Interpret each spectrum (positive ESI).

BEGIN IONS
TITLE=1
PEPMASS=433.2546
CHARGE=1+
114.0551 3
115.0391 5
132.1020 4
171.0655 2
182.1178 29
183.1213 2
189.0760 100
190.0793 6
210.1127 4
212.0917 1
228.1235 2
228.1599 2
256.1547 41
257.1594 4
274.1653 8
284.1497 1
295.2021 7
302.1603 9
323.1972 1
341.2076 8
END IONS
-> C20H37N2O8+; most likely C20H36N2O8 as [M+H]+. No structure assigned. (p = 0.92). Retention time: 221 s.
Annotated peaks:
- m/z 341.2076 C17H29N2O5+ (loss of C3H8O3)
- m/z 302.1603 C14H24NO6+
- m/z 295.2021 C16H27N2O3+
- m/z 274.1653 C13H24NO5+
- m/z 256.1547 C13H22NO4+
- m/z 210.1127 C11H16NO3+
- m/z 189.0760 C8H13O5+
- m/z 182.1178 C10H16NO2+
- m/z 115.0391 C5H7O3+

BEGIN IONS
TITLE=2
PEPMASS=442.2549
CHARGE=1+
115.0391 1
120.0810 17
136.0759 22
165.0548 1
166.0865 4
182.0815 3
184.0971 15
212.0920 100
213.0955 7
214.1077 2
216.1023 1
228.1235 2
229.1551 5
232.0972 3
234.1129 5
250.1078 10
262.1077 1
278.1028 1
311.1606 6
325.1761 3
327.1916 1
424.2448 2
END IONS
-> C21H36N3O7+; most likely C21H35N3O7 as [M+H]+. No structure assigned. Likely class: Carboxylic acids and derivatives. (p = 0.95). Retention time: 222 s.
Annotated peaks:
- m/z 311.1606 C15H23N2O5+
- m/z 250.1078 C13H16NO4+
- m/z 234.1129 C13H16NO3+
- m/z 229.1551 C11H21N2O3+
- m/z 212.0920 C10H14NO4+
- m/z 184.0971 C9H14NO3+
- m/z 166.0865 C9H12NO2+
- m/z 136.0759 C8H10NO+

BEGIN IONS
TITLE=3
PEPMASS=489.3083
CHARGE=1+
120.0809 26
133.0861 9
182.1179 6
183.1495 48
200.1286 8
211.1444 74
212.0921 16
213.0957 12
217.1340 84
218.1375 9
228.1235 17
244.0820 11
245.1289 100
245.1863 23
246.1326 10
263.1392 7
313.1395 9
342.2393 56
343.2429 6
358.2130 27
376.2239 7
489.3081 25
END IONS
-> C26H41N4O5+; most likely C26H40N4O5 as [M+H]+. No structure assigned. (p = 0.98). Retention time: 223 s.
Annotated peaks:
- m/z 489.3081 C26H41N4O5+ (precursor)
- m/z 376.2239 C20H30N3O4+
- m/z 358.2130 C20H28N3O3+
- m/z 342.2393 C17H32N3O4+
- m/z 263.1392 C14H19N2O3+
- m/z 245.1863 C12H25N2O3+
- m/z 245.1289 C14H17N2O2+
- m/z 228.1235 C11H18NO4+
- m/z 217.1340 C13H17N2O+
- m/z 212.0921 C10H14NO4+
- m/z 211.1444 C11H19N2O2+
- m/z 200.1286 C10H18NO3+
- m/z 183.1495 C10H19N2O+
- m/z 182.1179 C10H16NO2+

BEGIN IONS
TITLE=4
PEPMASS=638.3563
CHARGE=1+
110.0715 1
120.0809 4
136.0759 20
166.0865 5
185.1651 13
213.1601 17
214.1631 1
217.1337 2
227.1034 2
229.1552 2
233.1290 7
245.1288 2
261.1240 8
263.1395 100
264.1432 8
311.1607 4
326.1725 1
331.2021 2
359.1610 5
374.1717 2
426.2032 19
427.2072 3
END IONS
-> C34H48N5O7+; most likely C34H47N5O7 as [M+H]+. No structure assigned. (p = 0.92). Retention time: 226 s.
Annotated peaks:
- m/z 426.2032 C23H28N3O5+
- m/z 359.1610 C19H23N2O5+
- m/z 311.1607 C15H23N2O5+
- m/z 263.1395 C14H19N2O3+
- m/z 261.1240 C14H17N2O3+
- m/z 233.1290 C13H17N2O2+
- m/z 213.1601 C11H21N2O2+
- m/z 185.1651 C10H21N2O+
- m/z 166.0865 C9H12NO2+
- m/z 136.0759 C8H10NO+

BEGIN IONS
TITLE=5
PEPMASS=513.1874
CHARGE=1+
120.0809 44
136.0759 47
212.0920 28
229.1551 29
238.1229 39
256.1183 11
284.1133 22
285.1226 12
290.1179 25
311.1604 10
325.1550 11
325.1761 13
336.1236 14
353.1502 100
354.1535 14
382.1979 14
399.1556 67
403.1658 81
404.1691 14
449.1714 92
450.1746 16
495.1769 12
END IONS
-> C26H29N2O9+; most likely C26H28N2O9 as [M+H]+. No structure assigned. Likely class: Carboxylic acids and derivatives. (p = 0.93). Retention time: 227 s.
Annotated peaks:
- m/z 495.1769 C26H27N2O8+ (loss of H2O)
- m/z 449.1714 C25H25N2O6+ (loss of CH2O2 + H2O)
- m/z 403.1658 C24H23N2O4+
- m/z 399.1556 C21H23N2O6+
- m/z 353.1502 C20H21N2O4+
- m/z 336.1236 C20H18NO4+
- m/z 325.1550 C19H21N2O3+
- m/z 311.1604 C15H23N2O5+
- m/z 290.1179 C19H16NO2+
- m/z 285.1226 C16H17N2O3+
- m/z 284.1133 C13H18NO6+
- m/z 256.1183 C12H18NO5+
- m/z 238.1229 C16H16NO+
- m/z 229.1551 C11H21N2O3+
- m/z 212.0920 C10H14NO4+
- m/z 136.0759 C8H10NO+

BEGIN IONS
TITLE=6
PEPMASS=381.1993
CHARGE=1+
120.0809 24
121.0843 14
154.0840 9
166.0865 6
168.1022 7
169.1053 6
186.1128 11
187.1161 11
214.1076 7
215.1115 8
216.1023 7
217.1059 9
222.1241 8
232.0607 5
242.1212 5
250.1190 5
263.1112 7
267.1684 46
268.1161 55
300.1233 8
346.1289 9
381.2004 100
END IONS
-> C17H30N2NaO6+; most likely C17H30N2O6 as [M+Na]+. No structure assigned. Likely class: Carboxylic acids and derivatives. Another ion of the same compound would help confirm this. (p = 0.91). Retention time: 228 s.
Annotated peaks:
- m/z 381.2004 C17H30N2NaO6+ (precursor)
- m/z 268.1161 C11H19NNaO5+
- m/z 267.1684 C12H24N2NaO3+
- m/z 214.1076 C10H16NO4+
- m/z 186.1128 C9H16NO3+
- m/z 168.1022 C9H14NO2+
- m/z 166.0865 C9H12NO2+
- m/z 154.0840 C6H13NNaO2+

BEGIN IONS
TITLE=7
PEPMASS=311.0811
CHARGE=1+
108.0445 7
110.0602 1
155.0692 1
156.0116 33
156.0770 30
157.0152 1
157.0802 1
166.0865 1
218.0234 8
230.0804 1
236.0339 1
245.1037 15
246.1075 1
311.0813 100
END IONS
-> [M+H]+, C12H14N4O4S, COc1cc(NS(=O)(=O)c2ccc(N)cc2)nc(OC)n1, Sulfadimethoxine [level 2] Isomers are not excluded. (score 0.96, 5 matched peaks). Retention time: 230 s.
Annotated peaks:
- m/z 311.0813 C12H15N4O4S+ (precursor)
- m/z 245.1037 C12H13N4O2+ (loss of H2O2S)
- m/z 218.0234 C6H8N3O4S+ (*S(=O)(=O)Nc1cc(OC)nc(OC)n1)
- m/z 156.0770 C6H10N3O2+ (*Nc1cc(OC)nc(OC)n1)
- m/z 156.0116 C6H6NO2S+ (*S(=O)(=O)c1ccc(N)cc1)
- m/z 108.0445 C6H6NO+

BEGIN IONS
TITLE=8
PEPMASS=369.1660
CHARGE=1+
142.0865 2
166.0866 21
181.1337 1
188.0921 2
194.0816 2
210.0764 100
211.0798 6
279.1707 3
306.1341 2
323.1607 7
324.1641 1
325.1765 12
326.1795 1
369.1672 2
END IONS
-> C17H25N2O7+; most likely C17H24N2O7 as [M+H]+. No structure assigned. (p = 0.89). Retention time: 230 s.
Annotated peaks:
- m/z 369.1672 C17H25N2O7+ (precursor)
- m/z 325.1765 C16H25N2O5+ (loss of CO2)
- m/z 323.1607 C16H23N2O5+ (loss of CH2O2)
- m/z 210.0764 C10H12NO4+
- m/z 166.0866 C9H12NO2+

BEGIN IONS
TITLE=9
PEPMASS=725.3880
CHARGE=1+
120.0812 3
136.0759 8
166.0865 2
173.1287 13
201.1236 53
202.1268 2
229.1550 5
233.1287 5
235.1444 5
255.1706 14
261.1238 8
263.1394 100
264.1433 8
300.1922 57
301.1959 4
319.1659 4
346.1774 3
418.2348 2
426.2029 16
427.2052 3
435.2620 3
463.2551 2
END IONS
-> C37H53N6O9+; most likely C37H52N6O9 as [M+H]+. No structure assigned. (p = 0.98). Retention time: 231 s.
Annotated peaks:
- m/z 426.2029 C23H28N3O5+
- m/z 300.1922 C14H26N3O4+
- m/z 263.1394 C14H19N2O3+
- m/z 261.1238 C14H17N2O3+
- m/z 255.1706 C13H23N2O3+
- m/z 235.1444 C13H19N2O2+
- m/z 233.1287 C13H17N2O2+
- m/z 229.1550 C11H21N2O3+
- m/z 201.1236 C9H17N2O3+
- m/z 173.1287 C8H17N2O2+
- m/z 136.0759 C8H10NO+
Structure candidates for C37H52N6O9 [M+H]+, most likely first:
- CC(C)CC(NC(=O)C(N)CO)C(=O)NC(C(=O)NC(Cc1ccc(O)cc1)C(=O)N1CCCC1C(=O)NC(Cc1ccccc1)C(=O)O)C(C)C (in silico) (0.10)
- none of these (0.90)

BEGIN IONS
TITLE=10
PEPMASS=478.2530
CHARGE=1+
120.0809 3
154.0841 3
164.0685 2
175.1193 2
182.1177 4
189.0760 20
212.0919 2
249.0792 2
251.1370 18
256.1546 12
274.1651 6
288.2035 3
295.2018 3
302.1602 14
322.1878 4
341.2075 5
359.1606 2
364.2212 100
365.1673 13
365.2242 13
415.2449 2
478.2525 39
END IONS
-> C22H37N3NaO7+; most likely C22H37N3O7 as [M+Na]+. No structure assigned. (p = 0.93). Retention time: 232 s.
Annotated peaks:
- m/z 478.2525 C22H37N3NaO7+ (precursor)
- m/z 365.1673 C16H26N2NaO6+
- m/z 364.2212 C17H31N3NaO4+
- m/z 341.2075 C17H29N2O5+
- m/z 302.1602 C14H24NO6+
- m/z 274.1651 C13H24NO5+
- m/z 256.1546 C13H22NO4+
- m/z 251.1370 C11H20N2NaO3+
- m/z 189.0760 C8H13O5+

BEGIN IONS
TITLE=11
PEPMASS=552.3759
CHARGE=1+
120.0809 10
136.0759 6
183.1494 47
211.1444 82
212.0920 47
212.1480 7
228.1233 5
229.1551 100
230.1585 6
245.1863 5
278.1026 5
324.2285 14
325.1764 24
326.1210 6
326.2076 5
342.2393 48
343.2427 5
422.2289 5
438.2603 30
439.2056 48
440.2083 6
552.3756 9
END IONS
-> C28H50N5O6+; most likely C28H49N5O6 as [M+H]+. No structure assigned. (p = 0.94). Retention time: 234 s.
Annotated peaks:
- m/z 552.3756 C28H50N5O6+ (precursor)
- m/z 438.2603 C22H36N3O6+
- m/z 422.2289 C21H32N3O6+
- m/z 342.2393 C17H32N3O4+
- m/z 326.2076 C16H28N3O4+
- m/z 325.1764 C16H25N2O5+
- m/z 324.2285 C17H30N3O3+
- m/z 278.1026 C14H16NO5+
- m/z 245.1863 C12H25N2O3+
- m/z 229.1551 C11H21N2O3+
- m/z 228.1233 C11H18NO4+
- m/z 212.0920 C10H14NO4+
- m/z 211.1444 C11H19N2O2+
- m/z 183.1494 C10H19N2O+
- m/z 136.0759 C8H10NO+
Structure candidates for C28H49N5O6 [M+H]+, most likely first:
- CCC(C)C(N)C(=O)N1CCCC1C(=O)NC(C(=O)N1CCCC1C(=O)NC(C(=O)O)C(C)CC)C(C)CC (in silico) (0.10)
- CC(C)CC(NC(=O)C(CC(C)C)NC(=O)C1CCCN1C(=O)C(CC(C)C)NC(=O)C1CCCN1)C(=O)O (0.04)
- none of these (0.86)

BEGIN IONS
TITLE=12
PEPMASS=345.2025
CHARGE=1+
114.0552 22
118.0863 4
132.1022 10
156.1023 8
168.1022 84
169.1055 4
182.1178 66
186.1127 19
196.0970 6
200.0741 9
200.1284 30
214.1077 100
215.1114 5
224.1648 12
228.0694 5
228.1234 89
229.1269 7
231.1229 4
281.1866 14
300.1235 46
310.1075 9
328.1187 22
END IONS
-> C16H29N2O6+; most likely C16H28N2O6 as [M+H]+. No structure assigned. (p = 0.99). Retention time: 235 s.
Annotated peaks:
- m/z 281.1866 C15H25N2O3+ (loss of CH2O2 + H2O)
- m/z 231.1229 C11H19O5+
- m/z 228.1234 C11H18NO4+
- m/z 224.1648 C13H22NO2+
- m/z 214.1077 C10H16NO4+
- m/z 200.1284 C10H18NO3+
- m/z 196.0970 C10H14NO3+
- m/z 186.1127 C9H16NO3+
- m/z 182.1178 C10H16NO2+
- m/z 168.1022 C9H14NO2+
- m/z 156.1023 C8H14NO2+
- m/z 132.1022 C6H14NO2+
- m/z 118.0863 C5H12NO2+
- m/z 114.0552 C5H8NO2+

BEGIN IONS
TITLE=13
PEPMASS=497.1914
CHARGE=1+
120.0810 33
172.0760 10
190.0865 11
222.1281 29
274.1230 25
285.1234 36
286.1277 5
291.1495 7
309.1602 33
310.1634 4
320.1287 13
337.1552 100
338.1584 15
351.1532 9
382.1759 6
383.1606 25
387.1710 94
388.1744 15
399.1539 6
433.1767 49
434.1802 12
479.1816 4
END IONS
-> C26H29N2O8+; most likely C26H28N2O8 as [M+H]+. No structure assigned. (p = 0.95). Retention time: 237 s.
Annotated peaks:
- m/z 479.1816 C26H27N2O7+ (loss of H2O)
- m/z 433.1767 C25H25N2O5+ (loss of CH2O2 + H2O)
- m/z 399.1539 C21H23N2O6+ (loss of C5H6O2)
- m/z 387.1710 C24H23N2O3+
- m/z 383.1606 C21H23N2O5+
- m/z 337.1552 C20H21N2O3+
- m/z 320.1287 C20H18NO3+
- m/z 309.1602 C19H21N2O2+
- m/z 291.1495 C19H19N2O+
- m/z 285.1234 C16H17N2O3+
- m/z 274.1230 C19H16NO+
- m/z 222.1281 C16H16N+
- m/z 190.0865 C11H12NO2+
- m/z 172.0760 C11H10NO+

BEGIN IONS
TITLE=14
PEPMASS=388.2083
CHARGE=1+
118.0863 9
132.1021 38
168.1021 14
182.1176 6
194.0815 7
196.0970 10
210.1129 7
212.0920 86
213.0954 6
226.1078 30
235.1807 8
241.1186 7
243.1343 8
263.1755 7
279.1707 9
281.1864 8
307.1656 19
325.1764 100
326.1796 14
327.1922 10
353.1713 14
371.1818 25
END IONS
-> C17H30N3O7+; most likely C17H26N2O7 as [M+NH4]+. No structure assigned. (p = 0.94). Retention time: 238 s.
Annotated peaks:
- m/z 371.1818 C17H27N2O7+ (loss of NH3)
- m/z 353.1713 C17H25N2O6+ (loss of H2O + NH3)
- m/z 327.1922 C16H27N2O5+ (loss of CH3NO2)
- m/z 325.1764 C16H25N2O5+ (loss of CH5NO2)
- m/z 307.1656 C16H23N2O4+ (loss of CH7NO3)
- m/z 281.1864 C15H25N2O3+
- m/z 279.1707 C15H23N2O3+
- m/z 263.1755 C15H23N2O2+
- m/z 243.1343 C11H19N2O4+
- m/z 241.1186 C11H17N2O4+
- m/z 235.1807 C14H23N2O+
- m/z 226.1078 C11H16NO4+
- m/z 212.0920 C10H14NO4+
- m/z 210.1129 C11H16NO3+
- m/z 196.0970 C10H14NO3+
- m/z 194.0815 C10H12NO3+
- m/z 182.1176 C10H16NO2+
- m/z 168.1021 C9H14NO2+
- m/z 132.1021 C6H14NO2+
- m/z 118.0863 C5H12NO2+

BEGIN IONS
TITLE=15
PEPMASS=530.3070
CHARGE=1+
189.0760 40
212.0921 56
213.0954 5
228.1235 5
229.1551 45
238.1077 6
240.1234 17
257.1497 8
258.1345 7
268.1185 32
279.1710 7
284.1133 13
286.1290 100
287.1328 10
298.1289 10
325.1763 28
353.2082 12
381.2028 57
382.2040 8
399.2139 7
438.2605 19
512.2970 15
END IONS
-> C25H44N3O9+; most likely C25H43N3O9 as [M+H]+. No structure assigned. (p = 0.96). Retention time: 239 s.
Annotated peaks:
- m/z 512.2970 C25H42N3O8+ (loss of H2O)
- m/z 438.2605 C22H36N3O6+ (loss of C3H8O3)
- m/z 399.2139 C19H31N2O7+
- m/z 381.2028 C19H29N2O6+
- m/z 353.2082 C18H29N2O5+
- m/z 325.1763 C16H25N2O5+
- m/z 298.1289 C14H20NO6+
- m/z 286.1290 C13H20NO6+
- m/z 284.1133 C13H18NO6+
- m/z 279.1710 C15H23N2O3+
- m/z 268.1185 C13H18NO5+
- m/z 258.1345 C12H20NO5+
- m/z 257.1497 C12H21N2O4+
- m/z 240.1234 C12H18NO4+
- m/z 238.1077 C12H16NO4+
- m/z 229.1551 C11H21N2O3+
- m/z 228.1235 C11H18NO4+
- m/z 212.0921 C10H14NO4+
- m/z 189.0760 C8H13O5+

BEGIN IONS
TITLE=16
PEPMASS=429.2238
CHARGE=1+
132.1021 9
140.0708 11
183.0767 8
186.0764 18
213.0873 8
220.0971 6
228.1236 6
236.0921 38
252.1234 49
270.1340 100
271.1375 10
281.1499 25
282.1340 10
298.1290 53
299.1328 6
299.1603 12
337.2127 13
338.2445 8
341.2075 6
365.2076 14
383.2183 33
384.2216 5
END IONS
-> C20H33N2O8+; most likely C20H32N2O8 as [M+H]+. No structure assigned. (p = 0.93). Retention time: 240 s.
Annotated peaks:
- m/z 383.2183 C19H31N2O6+ (loss of CH2O2)
- m/z 365.2076 C19H29N2O5+ (loss of CH2O2 + H2O)
- m/z 341.2075 C17H29N2O5+ (loss of C3H4O3)
- m/z 337.2127 C18H29N2O4+ (loss of C2H4O4)
- m/z 299.1603 C14H23N2O5+
- m/z 298.1290 C14H20NO6+
- m/z 282.1340 C14H20NO5+
- m/z 281.1499 C14H21N2O4+
- m/z 270.1340 C13H20NO5+
- m/z 252.1234 C13H18NO4+
- m/z 236.0921 C12H14NO4+
- m/z 228.1236 C11H18NO4+
- m/z 220.0971 C12H14NO3+
- m/z 213.0873 C9H13N2O4+
- m/z 186.0764 C8H12NO4+
- m/z 183.0767 C8H11N2O3+
- m/z 140.0708 C7H10NO2+
- m/z 132.1021 C6H14NO2+

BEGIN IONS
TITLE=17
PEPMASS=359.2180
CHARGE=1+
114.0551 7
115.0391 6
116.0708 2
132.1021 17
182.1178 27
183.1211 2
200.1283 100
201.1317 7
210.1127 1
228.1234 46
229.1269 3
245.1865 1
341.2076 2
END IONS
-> C17H31N2O6+; most likely C17H30N2O6 as [M+H]+. No structure assigned. (p = 1.00). Retention time: 242 s.
Annotated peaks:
- m/z 228.1234 C11H18NO4+
- m/z 200.1283 C10H18NO3+
- m/z 182.1178 C10H16NO2+
- m/z 132.1021 C6H14NO2+
- m/z 115.0391 C5H7O3+
- m/z 114.0551 C5H8NO2+

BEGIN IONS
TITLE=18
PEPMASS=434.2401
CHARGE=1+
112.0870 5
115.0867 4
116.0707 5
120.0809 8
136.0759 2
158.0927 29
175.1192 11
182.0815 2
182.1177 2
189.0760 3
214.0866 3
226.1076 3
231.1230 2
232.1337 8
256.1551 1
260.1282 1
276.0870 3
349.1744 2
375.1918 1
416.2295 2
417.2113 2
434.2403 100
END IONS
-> C21H32N5O5+; most likely C21H31N5O5 as [M+H]+. No structure assigned. Likely class: Carboxylic acids and derivatives. (p = 1.00). Retention time: 242 s.
Annotated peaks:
- m/z 434.2403 C21H32N5O5+ (precursor)
- m/z 416.2295 C21H30N5O4+ (loss of H2O)
- m/z 375.1918 C20H27N2O5+ (loss of CH5N3)
- m/z 276.0870 C14H14NO5+
- m/z 260.1282 C15H18NO3+
- m/z 232.1337 C14H18NO2+
- m/z 231.1230 C11H19O5+
- m/z 226.1076 C11H16NO4+
- m/z 214.0866 C13H12NO2+
- m/z 189.0760 C8H13O5+
- m/z 182.1177 C10H16NO2+
- m/z 182.0815 C9H12NO3+
- m/z 175.1192 C6H15N4O2+
- m/z 158.0927 C6H12N3O2+
- m/z 136.0759 C8H10NO+
- m/z 116.0707 C5H10NO2+
- m/z 115.0867 C5H11N2O+
- m/z 112.0870 C5H10N3+

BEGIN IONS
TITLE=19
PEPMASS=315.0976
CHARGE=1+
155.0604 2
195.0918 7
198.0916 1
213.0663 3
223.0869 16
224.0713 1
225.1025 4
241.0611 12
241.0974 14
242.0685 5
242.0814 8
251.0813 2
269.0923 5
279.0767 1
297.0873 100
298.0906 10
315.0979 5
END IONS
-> C16H15N2O5+; most likely C16H14N2O5 as [M+H]+. No structure assigned. (p = 0.97). Retention time: 245 s.
Annotated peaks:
- m/z 315.0979 C16H15N2O5+ (precursor)
- m/z 297.0873 C16H13N2O4+ (loss of H2O)
- m/z 269.0923 C15H13N2O3+ (loss of CH2O2)
- m/z 242.0814 C14H12NO3+ (loss of C2H3NO2)
- m/z 241.0974 C14H13N2O2+ (loss of C2H2O3)
- m/z 241.0611 C13H9N2O3+ (loss of C3H6O2)
- m/z 225.1025 C14H13N2O+ (loss of C2H2O4)
- m/z 223.0869 C14H11N2O+ (loss of C2H4O4)
- m/z 195.0918 C13H11N2+

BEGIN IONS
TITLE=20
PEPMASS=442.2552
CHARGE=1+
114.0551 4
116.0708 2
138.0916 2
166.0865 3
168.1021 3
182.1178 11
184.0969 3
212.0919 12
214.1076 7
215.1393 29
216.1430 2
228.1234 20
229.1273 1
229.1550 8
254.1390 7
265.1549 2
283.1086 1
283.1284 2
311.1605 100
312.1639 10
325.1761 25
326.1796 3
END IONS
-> C21H36N3O7+; most likely C21H35N3O7 as [M+H]+. No structure assigned. (p = 0.98). Retention time: 245 s.
Annotated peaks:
- m/z 325.1761 C16H25N2O5+
- m/z 311.1605 C15H23N2O5+
- m/z 254.1390 C13H20NO4+
- m/z 229.1550 C11H21N2O3+
- m/z 228.1234 C11H18NO4+
- m/z 215.1393 C10H19N2O3+
- m/z 214.1076 C10H16NO4+
- m/z 212.0919 C10H14NO4+
- m/z 182.1178 C10H16NO2+
- m/z 114.0551 C5H8NO2+

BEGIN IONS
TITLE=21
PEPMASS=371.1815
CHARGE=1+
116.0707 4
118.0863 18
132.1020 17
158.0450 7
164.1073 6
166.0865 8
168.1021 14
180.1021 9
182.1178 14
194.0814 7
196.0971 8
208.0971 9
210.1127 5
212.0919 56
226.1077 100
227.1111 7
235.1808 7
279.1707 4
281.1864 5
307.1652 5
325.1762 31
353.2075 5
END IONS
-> Composition C17H27N2O7+; not identified further. (p = 0.99). Retention time: 249 s.
Annotated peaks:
- m/z 325.1762 C16H25N2O5+ (loss of CH2O2)
- m/z 307.1652 C16H23N2O4+ (loss of CH2O2 + H2O)
- m/z 281.1864 C15H25N2O3+ (loss of C2H2O4)
- m/z 279.1707 C15H23N2O3+ (loss of C2H4O4)
- m/z 235.1808 C14H23N2O+
- m/z 226.1077 C11H16NO4+
- m/z 212.0919 C10H14NO4+
- m/z 210.1127 C11H16NO3+
- m/z 208.0971 C11H14NO3+
- m/z 196.0971 C10H14NO3+
- m/z 194.0814 C10H12NO3+
- m/z 182.1178 C10H16NO2+
- m/z 180.1021 C10H14NO2+
- m/z 168.1021 C9H14NO2+
- m/z 166.0865 C9H12NO2+
- m/z 164.1073 C10H14NO+
- m/z 158.0450 C6H8NO4+
- m/z 132.1020 C6H14NO2+
- m/z 118.0863 C5H12NO2+
- m/z 116.0707 C5H10NO2+

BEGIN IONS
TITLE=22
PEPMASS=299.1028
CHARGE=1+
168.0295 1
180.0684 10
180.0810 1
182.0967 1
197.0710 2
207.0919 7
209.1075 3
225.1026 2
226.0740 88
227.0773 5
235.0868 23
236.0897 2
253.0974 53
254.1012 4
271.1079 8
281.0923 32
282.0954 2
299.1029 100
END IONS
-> C16H15N2O4+; most likely C16H14N2O4 as [M+H]+. No structure assigned. (p = 0.99). Retention time: 251 s.
Annotated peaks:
- m/z 299.1029 C16H15N2O4+ (precursor)
- m/z 281.0923 C16H13N2O3+ (loss of H2O)
- m/z 271.1079 C15H15N2O3+ (loss of CO)
- m/z 253.0974 C15H13N2O2+ (loss of CH2O2)
- m/z 235.0868 C15H11N2O+ (loss of CH2O2 + H2O)
- m/z 226.0740 C13H10N2O2+•
- m/z 207.0919 C14H11N2+ (loss of C2H4O4)
- m/z 180.0684 C12H8N2+•
Structure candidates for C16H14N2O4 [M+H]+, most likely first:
- CC(Cc1nc(C(=O)O)cc2c1[nH]c1ccccc12)C(=O)O (in silico) (0.15)
- O=C(O)CCCc1nc(C(=O)O)cc2c1[nH]c1ccccc12 (in silico) (0.03)
- none of these (0.82)

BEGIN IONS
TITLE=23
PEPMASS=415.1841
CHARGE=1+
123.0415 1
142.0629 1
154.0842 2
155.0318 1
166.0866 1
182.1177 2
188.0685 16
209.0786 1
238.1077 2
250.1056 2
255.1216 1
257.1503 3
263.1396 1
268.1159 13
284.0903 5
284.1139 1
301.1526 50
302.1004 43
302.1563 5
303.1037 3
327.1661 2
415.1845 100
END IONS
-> C20H28N2NaO6+; most likely C20H28N2O6 as [M+Na]+. No structure assigned. (p = 0.99). Retention time: 252 s.
Annotated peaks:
- m/z 415.1845 C20H28N2NaO6+ (precursor)
- m/z 302.1004 C14H17NNaO5+
- m/z 301.1526 C15H22N2NaO3+
- m/z 284.0903 C14H15NNaO4+
- m/z 268.1159 C11H19NNaO5+
- m/z 257.1503 C12H21N2O4+
- m/z 250.1056 C11H17NNaO4+
- m/z 238.1077 C12H16NO4+
- m/z 188.0685 C9H11NNaO2+
- m/z 182.1177 C10H16NO2+
Structure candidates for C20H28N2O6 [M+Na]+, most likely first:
- CC(C)CC(NC(=O)C(Cc1ccccc1)NC(=O)CCCC(=O)O)C(=O)O (in silico) (0.09)
- CC(C)CC(NC(=O)CCCC(=O)O)C(=O)NC(Cc1ccccc1)C(=O)O (in silico) (0.05)
- none of these (0.86)

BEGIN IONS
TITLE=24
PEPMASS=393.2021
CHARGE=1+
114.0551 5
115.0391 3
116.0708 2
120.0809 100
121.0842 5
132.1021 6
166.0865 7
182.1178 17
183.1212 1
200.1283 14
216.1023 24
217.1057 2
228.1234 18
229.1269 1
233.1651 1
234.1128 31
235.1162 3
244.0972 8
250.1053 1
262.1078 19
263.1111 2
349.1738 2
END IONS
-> C20H29N2O6+; most likely C20H28N2O6 as [M+H]+. No structure assigned. Likely class: Carboxylic acids and derivatives. (p = 0.96). Retention time: 253 s.
Annotated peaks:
- m/z 262.1078 C14H16NO4+
- m/z 244.0972 C14H14NO3+
- m/z 234.1128 C13H16NO3+
- m/z 228.1234 C11H18NO4+
- m/z 216.1023 C13H14NO2+
- m/z 200.1283 C10H18NO3+
- m/z 182.1178 C10H16NO2+
- m/z 166.0865 C9H12NO2+
- m/z 132.1021 C6H14NO2+
- m/z 114.0551 C5H8NO2+

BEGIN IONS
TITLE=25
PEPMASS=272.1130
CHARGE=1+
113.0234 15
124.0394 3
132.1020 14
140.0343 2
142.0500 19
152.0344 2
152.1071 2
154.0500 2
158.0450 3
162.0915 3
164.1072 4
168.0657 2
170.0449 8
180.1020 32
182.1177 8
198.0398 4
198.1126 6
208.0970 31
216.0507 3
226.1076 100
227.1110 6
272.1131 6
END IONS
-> Composition C12H18NO6+; not identified further. (p = 1.00). Retention time: 254 s.
Annotated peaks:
- m/z 272.1131 C12H18NO6+ (precursor)
- m/z 226.1076 C11H16NO4+ (loss of CH2O2)
- m/z 208.0970 C11H14NO3+ (loss of CH2O2 + H2O)
- m/z 198.1126 C10H16NO3+ (loss of C2H2O3)
- m/z 182.1177 C10H16NO2+ (loss of C2H2O4)
- m/z 180.1020 C10H14NO2+ (loss of C2H4O4)
- m/z 170.0449 C7H8NO4+
- m/z 142.0500 C6H8NO3+
- m/z 132.1020 C6H14NO2+
- m/z 113.0234 C5H5O3+

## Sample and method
Organism: Viridibacillus sp. OK051
Acquired on: Q Exactive
Medium: R2A
Extract: methanol-water (1:1)
Material: culture supernatant
Strain: Viridibacillus sp. OK051
Method: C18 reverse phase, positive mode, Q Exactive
Project: Populus trees 153 microbial isolates
